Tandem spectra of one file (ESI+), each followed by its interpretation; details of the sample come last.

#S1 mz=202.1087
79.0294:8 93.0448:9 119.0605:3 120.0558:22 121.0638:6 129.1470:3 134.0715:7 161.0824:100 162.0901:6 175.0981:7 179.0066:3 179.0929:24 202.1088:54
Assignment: Ion formula C10H12N5+; adduct and structure open. Eluted at 13.1 min.
Annotated peaks: 202.1088 = C10H12N5+ precursor; 175.0981 = C9H11N4+; 161.0824 = C8H9N4+; 134.0715 = C7H8N3+; 120.0558 = C6H6N3+; 93.0448 = C5H5N2+; 79.0294 = C4H3N2+

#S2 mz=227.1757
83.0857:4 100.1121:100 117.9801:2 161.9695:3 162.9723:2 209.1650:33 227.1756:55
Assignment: Ion formula C12H23N2O2+; adduct and structure open. Eluted at 13.1 min.
Annotated peaks: 227.1756 = C12H23N2O2+ precursor; 209.1650 = C12H21N2O+; 100.1121 = C6H14N+

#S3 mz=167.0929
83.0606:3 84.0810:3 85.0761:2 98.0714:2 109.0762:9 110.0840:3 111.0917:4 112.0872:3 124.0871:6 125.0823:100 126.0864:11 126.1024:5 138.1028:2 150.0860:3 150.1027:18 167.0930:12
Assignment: Likely formula C7H10N4O ([M+H]+, ion C7H11N4O+). Class: Organonitrogen compounds. Eluted at 13.0 min.
Annotated peaks: 167.0930 = C7H11N4O+ precursor; 125.0823 = C5H9N4+; 124.0871 = C6H10N3+; 109.0762 = C6H9N2+
Possible structures for C7H10N4O [M+H]+ (probability): CC(=O)Nc1nc(C)nc(C)n1 (in silico) 0.06; CC(=O)Nc1nnc(C)c(C)n1 (in silico) 0.05; N-[6-(methylamino)pyrimidin-4-yl]acetamide, CNc1cc(NC(C)=O)ncn1 0.04; not listed 0.85

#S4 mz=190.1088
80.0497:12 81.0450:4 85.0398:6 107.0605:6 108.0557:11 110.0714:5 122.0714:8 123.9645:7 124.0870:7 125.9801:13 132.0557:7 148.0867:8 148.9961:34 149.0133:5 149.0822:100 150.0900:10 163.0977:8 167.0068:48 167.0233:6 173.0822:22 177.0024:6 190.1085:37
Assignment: Ion formula C9H12N5+; adduct and structure open. Eluted at 13.1 min.
Annotated peaks: 190.1085 = C9H12N5+ precursor; 173.0822 = C9H9N4+; 163.0977 = C8H11N4+; 149.0822 = C7H9N4+; 148.0867 = C8H10N3+; 132.0557 = C7H6N3+; 124.0870 = C6H10N3+; 122.0714 = C6H8N3+; 110.0714 = C5H8N3+; 108.0557 = C5H6N3+; 107.0605 = C6H7N2+; 81.0450 = C4H5N2+; 80.0497 = C5H6N+

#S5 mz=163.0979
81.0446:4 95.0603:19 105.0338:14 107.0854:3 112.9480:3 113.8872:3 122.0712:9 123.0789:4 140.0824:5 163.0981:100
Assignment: Ion formula C8H11N4+; adduct and structure open. Eluted at 13.1 min.
Annotated peaks: 163.0981 = C8H11N4+ precursor; 123.0789 = C6H9N3+•; 122.0712 = C6H8N3+; 95.0603 = C5H7N2+; 81.0446 = C4H5N2+

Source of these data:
Source given for the study: environmental samples
MS platform: Q Exactive
Study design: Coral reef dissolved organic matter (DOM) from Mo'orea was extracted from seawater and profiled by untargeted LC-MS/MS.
Setting: coral reef, Mo'orea
Material: seawater DOM (PPL extract)
Method: Q Exactive LC-MS/MS, PPL extract
Title: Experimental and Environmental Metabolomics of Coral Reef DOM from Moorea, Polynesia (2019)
